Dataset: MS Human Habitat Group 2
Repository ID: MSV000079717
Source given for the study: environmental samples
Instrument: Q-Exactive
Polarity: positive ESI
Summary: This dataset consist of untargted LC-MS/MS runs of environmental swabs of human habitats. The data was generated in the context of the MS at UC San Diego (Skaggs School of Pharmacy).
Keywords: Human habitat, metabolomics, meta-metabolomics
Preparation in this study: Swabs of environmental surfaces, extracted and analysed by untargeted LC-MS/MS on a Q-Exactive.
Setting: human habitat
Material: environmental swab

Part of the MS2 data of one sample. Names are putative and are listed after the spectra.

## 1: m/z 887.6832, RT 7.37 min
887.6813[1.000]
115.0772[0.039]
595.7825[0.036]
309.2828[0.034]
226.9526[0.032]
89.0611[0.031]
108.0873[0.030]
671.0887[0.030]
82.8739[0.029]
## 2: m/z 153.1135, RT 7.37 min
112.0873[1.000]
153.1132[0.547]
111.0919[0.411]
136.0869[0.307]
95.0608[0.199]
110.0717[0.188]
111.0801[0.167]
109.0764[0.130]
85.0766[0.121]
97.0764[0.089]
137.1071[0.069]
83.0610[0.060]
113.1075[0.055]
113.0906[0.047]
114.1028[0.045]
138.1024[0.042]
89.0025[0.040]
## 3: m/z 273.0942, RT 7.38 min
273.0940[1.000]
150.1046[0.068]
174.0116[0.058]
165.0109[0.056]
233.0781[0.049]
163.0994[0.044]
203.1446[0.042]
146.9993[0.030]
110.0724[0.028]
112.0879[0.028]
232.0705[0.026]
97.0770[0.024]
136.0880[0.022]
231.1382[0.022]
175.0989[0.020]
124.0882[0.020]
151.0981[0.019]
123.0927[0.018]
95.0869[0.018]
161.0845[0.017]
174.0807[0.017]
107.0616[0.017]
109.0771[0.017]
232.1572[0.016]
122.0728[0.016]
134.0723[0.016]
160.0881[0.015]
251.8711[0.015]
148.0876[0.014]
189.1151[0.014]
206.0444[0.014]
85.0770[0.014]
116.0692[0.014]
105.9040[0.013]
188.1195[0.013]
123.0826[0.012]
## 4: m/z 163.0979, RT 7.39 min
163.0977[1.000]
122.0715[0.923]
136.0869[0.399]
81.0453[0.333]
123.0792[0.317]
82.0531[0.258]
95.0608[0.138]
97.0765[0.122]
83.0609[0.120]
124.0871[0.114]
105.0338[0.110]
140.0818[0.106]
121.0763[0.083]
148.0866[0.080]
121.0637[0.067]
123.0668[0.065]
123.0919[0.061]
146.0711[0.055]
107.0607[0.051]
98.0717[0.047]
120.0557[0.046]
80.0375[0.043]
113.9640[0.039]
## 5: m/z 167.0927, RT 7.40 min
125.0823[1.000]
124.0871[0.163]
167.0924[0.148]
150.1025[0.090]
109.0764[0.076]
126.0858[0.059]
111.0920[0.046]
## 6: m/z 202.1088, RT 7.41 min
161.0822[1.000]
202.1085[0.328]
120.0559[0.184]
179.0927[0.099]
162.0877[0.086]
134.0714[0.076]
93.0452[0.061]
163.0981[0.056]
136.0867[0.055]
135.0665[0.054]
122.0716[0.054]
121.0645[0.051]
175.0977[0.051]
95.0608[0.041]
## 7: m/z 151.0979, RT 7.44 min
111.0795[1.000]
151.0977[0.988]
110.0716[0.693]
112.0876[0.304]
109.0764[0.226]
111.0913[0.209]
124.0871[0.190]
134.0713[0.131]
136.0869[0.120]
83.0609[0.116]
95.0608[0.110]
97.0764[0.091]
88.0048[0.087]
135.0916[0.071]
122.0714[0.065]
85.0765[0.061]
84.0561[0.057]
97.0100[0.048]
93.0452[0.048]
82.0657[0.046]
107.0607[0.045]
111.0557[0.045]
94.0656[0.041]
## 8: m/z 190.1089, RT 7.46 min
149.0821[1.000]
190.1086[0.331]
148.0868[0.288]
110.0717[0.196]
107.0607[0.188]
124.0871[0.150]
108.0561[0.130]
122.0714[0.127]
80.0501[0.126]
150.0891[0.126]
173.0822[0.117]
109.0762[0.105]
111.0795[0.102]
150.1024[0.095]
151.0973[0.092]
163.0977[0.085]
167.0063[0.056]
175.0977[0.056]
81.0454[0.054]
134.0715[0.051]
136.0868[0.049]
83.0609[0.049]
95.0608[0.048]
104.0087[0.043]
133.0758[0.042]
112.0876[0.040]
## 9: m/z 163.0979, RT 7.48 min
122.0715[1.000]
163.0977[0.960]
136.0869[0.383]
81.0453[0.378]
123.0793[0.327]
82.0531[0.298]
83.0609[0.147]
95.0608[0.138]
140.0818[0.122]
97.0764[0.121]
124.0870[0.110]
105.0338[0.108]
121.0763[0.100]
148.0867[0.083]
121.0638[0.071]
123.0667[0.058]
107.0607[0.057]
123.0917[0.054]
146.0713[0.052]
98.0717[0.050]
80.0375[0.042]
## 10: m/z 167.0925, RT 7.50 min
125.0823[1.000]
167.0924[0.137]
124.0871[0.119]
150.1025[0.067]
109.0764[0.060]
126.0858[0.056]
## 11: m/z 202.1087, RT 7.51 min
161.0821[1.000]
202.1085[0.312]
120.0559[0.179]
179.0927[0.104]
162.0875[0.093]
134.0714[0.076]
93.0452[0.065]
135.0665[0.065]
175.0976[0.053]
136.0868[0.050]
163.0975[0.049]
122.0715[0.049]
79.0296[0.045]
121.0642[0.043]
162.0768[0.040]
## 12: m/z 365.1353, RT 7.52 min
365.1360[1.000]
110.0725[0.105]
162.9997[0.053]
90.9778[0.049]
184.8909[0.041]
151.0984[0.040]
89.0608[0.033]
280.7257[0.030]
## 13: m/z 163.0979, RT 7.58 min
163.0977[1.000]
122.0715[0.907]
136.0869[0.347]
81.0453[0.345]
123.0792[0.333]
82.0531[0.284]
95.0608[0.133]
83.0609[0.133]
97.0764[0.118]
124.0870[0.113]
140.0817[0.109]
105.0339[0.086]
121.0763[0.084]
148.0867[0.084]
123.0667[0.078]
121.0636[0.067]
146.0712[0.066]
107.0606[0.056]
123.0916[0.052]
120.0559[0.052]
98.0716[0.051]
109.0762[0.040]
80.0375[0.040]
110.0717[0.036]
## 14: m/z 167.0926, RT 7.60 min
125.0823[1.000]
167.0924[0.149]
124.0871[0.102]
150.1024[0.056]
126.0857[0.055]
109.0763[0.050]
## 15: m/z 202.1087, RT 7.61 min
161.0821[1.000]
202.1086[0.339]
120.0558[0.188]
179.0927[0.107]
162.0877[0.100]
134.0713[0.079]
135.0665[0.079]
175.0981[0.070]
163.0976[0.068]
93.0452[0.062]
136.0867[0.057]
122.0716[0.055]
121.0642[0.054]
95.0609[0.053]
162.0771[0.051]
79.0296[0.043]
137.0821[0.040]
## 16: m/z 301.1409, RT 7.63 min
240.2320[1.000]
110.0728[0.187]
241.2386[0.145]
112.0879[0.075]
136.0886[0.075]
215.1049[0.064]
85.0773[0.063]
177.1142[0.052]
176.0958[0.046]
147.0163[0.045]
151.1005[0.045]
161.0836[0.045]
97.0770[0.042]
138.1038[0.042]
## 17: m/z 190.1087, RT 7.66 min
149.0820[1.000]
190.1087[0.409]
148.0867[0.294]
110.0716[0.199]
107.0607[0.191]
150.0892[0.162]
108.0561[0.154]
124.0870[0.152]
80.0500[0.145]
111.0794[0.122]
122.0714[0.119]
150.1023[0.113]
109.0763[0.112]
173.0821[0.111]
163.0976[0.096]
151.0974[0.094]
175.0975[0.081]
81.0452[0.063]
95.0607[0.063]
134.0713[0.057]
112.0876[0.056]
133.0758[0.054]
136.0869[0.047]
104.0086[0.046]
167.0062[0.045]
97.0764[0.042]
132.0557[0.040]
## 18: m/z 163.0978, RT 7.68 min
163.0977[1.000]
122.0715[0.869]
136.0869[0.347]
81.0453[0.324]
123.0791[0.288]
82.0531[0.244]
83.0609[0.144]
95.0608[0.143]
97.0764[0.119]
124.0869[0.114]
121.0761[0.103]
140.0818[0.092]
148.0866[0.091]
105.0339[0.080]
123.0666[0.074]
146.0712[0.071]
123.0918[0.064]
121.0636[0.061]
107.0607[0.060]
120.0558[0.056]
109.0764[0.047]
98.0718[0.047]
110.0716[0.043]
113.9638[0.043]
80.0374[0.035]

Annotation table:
1 (887.6832): Unassigned.
2 (153.1135): Ion formula C7H13N4+; adduct and structure open.
Peak assignments: 83.0610 C4H7N2+; 85.0766 C4H9N2+; 95.0608 C5H7N2+; 97.0764 C5H9N2+; 109.0764 C6H9N2+; 110.0717 C5H8N3+; 111.0919 C6H11N2+; 112.0873 C5H10N3+; 113.1075 C6H13N2+; 114.1028 C5H12N3+; 136.0869 C7H10N3+; 153.1132 C7H13N4+ (precursor)
3 (273.0942): Unassigned.
4 (163.0979): Ion formula C8H11N4+; adduct and structure open.
Peak assignments: 81.0453 C4H5N2+; 83.0609 C4H7N2+; 95.0608 C5H7N2+; 97.0765 C5H9N2+; 98.0717 C4H8N3+; 107.0607 C6H7N2+; 120.0557 C6H6N3+; 121.0763 C7H9N2+; 122.0715 C6H8N3+; 124.0871 C6H10N3+; 136.0869 C7H10N3+; 146.0711 C8H8N3+; 163.0977 C8H11N4+ (precursor)
5 (167.0927): Likely formula C7H10N4O ([M+H]+, ion C7H11N4O+).
Peak assignments: 109.0764 C6H9N2+; 111.0920 C6H11N2+; 124.0871 C6H10N3+; 125.0823 C5H9N4+; 167.0924 C7H11N4O+ (precursor)
Possible structures for C7H10N4O [M+H]+ (probability): CC(=O)Nc1nc(C)nc(C)n1 (in silico), p=0.06; CC(=O)Nc1nnc(C)c(C)n1 (in silico), p=0.05; N-[6-(methylamino)pyrimidin-4-yl]acetamide, CNc1cc(NC(C)=O)ncn1, p=0.04; not listed, p=0.85
6 (202.1088): Ion formula C10H12N5+; adduct and structure open.
Peak assignments: 93.0452 C5H5N2+; 95.0608 C5H7N2+; 120.0559 C6H6N3+; 122.0716 C6H8N3+; 134.0714 C7H8N3+; 135.0665 C6H7N4+; 136.0867 C7H10N3+; 161.0822 C8H9N4+; 163.0981 C8H11N4+; 175.0977 C9H11N4+; 202.1085 C10H12N5+ (precursor)
7 (151.0979): Ion formula C7H11N4+; adduct and structure open.
Peak assignments: 82.0657 C5H8N+; 83.0609 C4H7N2+; 84.0561 C3H6N3+; 85.0765 C4H9N2+; 93.0452 C5H5N2+; 94.0656 C6H8N+; 95.0608 C5H7N2+; 97.0764 C5H9N2+; 107.0607 C6H7N2+; 109.0764 C6H9N2+; 110.0716 C5H8N3+; 111.0913 C6H11N2+; 112.0876 C5H10N3+; 122.0714 C6H8N3+; 124.0871 C6H10N3+; 134.0713 C7H8N3+; 151.0977 C7H11N4+ (precursor)
8 (190.1089): Ion formula C9H12N5+; adduct and structure open.
Peak assignments: 80.0501 C5H6N+; 81.0454 C4H5N2+; 83.0609 C4H7N2+; 95.0608 C5H7N2+; 107.0607 C6H7N2+; 108.0561 C5H6N3+; 109.0762 C6H9N2+; 110.0717 C5H8N3+; 112.0876 C5H10N3+; 122.0714 C6H8N3+; 124.0871 C6H10N3+; 133.0758 C8H9N2+; 134.0715 C7H8N3+; 136.0868 C7H10N3+; 148.0868 C8H10N3+; 149.0821 C7H9N4+; 150.0891 C7H10N4+•; 150.1024 C8H12N3+; 151.0973 C7H11N4+; 163.0977 C8H11N4+; 173.0822 C9H9N4+; 190.1086 C9H12N5+ (precursor)
9 (163.0979): Ion formula C8H11N4+; adduct and structure open.
Peak assignments: 81.0453 C4H5N2+; 83.0609 C4H7N2+; 95.0608 C5H7N2+; 97.0764 C5H9N2+; 98.0717 C4H8N3+; 107.0607 C6H7N2+; 121.0763 C7H9N2+; 122.0715 C6H8N3+; 124.0870 C6H10N3+; 136.0869 C7H10N3+; 146.0713 C8H8N3+; 163.0977 C8H11N4+ (precursor)
10 (167.0925): Likely formula C7H10N4O ([M+H]+, ion C7H11N4O+).
Peak assignments: 109.0764 C6H9N2+; 124.0871 C6H10N3+; 125.0823 C5H9N4+; 167.0924 C7H11N4O+ (precursor)
Possible structures for C7H10N4O [M+H]+ (probability): CC(=O)Nc1nc(C)nc(C)n1 (in silico), p=0.06; CC(=O)Nc1nnc(C)c(C)n1 (in silico), p=0.05; N-[6-(methylamino)pyrimidin-4-yl]acetamide, CNc1cc(NC(C)=O)ncn1, p=0.04; not listed, p=0.85
11 (202.1087): Ion formula C10H12N5+; adduct and structure open.
Peak assignments: 79.0296 C4H3N2+; 93.0452 C5H5N2+; 120.0559 C6H6N3+; 122.0715 C6H8N3+; 134.0714 C7H8N3+; 135.0665 C6H7N4+; 136.0868 C7H10N3+; 161.0821 C8H9N4+; 162.0768 C7H8N5+; 163.0975 C8H11N4+; 175.0976 C9H11N4+; 202.1085 C10H12N5+ (precursor)
12 (365.1353): Unassigned.
13 (163.0979): Ion formula C8H11N4+; adduct and structure open.
Peak assignments: 81.0453 C4H5N2+; 83.0609 C4H7N2+; 95.0608 C5H7N2+; 97.0764 C5H9N2+; 98.0716 C4H8N3+; 107.0606 C6H7N2+; 109.0762 C6H9N2+; 110.0717 C5H8N3+; 120.0559 C6H6N3+; 121.0763 C7H9N2+; 122.0715 C6H8N3+; 124.0870 C6H10N3+; 136.0869 C7H10N3+; 146.0712 C8H8N3+; 163.0977 C8H11N4+ (precursor)
14 (167.0926): Likely formula C7H10N4O ([M+H]+, ion C7H11N4O+).
Peak assignments: 109.0763 C6H9N2+; 124.0871 C6H10N3+; 125.0823 C5H9N4+; 167.0924 C7H11N4O+ (precursor)
Possible structures for C7H10N4O [M+H]+ (probability): CC(=O)Nc1nc(C)nc(C)n1 (in silico), p=0.06; CC(=O)Nc1nnc(C)c(C)n1 (in silico), p=0.05; N-[6-(methylamino)pyrimidin-4-yl]acetamide, CNc1cc(NC(C)=O)ncn1, p=0.04; not listed, p=0.85
15 (202.1087): Ion formula C10H12N5+; adduct and structure open.
Peak assignments: 79.0296 C4H3N2+; 93.0452 C5H5N2+; 95.0609 C5H7N2+; 120.0558 C6H6N3+; 122.0716 C6H8N3+; 134.0713 C7H8N3+; 135.0665 C6H7N4+; 136.0867 C7H10N3+; 137.0821 C6H9N4+; 161.0821 C8H9N4+; 162.0771 C7H8N5+; 163.0976 C8H11N4+; 175.0981 C9H11N4+; 202.1086 C10H12N5+ (precursor)
16 (301.1409): No confident match or formula.
17 (190.1087): Ion formula C9H12N5+; adduct and structure open.
Peak assignments: 80.0500 C5H6N+; 81.0452 C4H5N2+; 95.0607 C5H7N2+; 97.0764 C5H9N2+; 107.0607 C6H7N2+; 108.0561 C5H6N3+; 109.0763 C6H9N2+; 110.0716 C5H8N3+; 112.0876 C5H10N3+; 122.0714 C6H8N3+; 124.0870 C6H10N3+; 132.0557 C7H6N3+; 133.0758 C8H9N2+; 134.0713 C7H8N3+; 136.0869 C7H10N3+; 148.0867 C8H10N3+; 149.0820 C7H9N4+; 150.0892 C7H10N4+•; 150.1023 C8H12N3+; 151.0974 C7H11N4+; 163.0976 C8H11N4+; 173.0821 C9H9N4+; 190.1087 C9H12N5+ (precursor)
18 (163.0978): Ion formula C8H11N4+; adduct and structure open.
Peak assignments: 81.0453 C4H5N2+; 83.0609 C4H7N2+; 95.0608 C5H7N2+; 97.0764 C5H9N2+; 98.0718 C4H8N3+; 107.0607 C6H7N2+; 109.0764 C6H9N2+; 110.0716 C5H8N3+; 120.0558 C6H6N3+; 121.0761 C7H9N2+; 122.0715 C6H8N3+; 124.0869 C6H10N3+; 136.0869 C7H10N3+; 146.0712 C8H8N3+; 163.0977 C8H11N4+ (precursor)
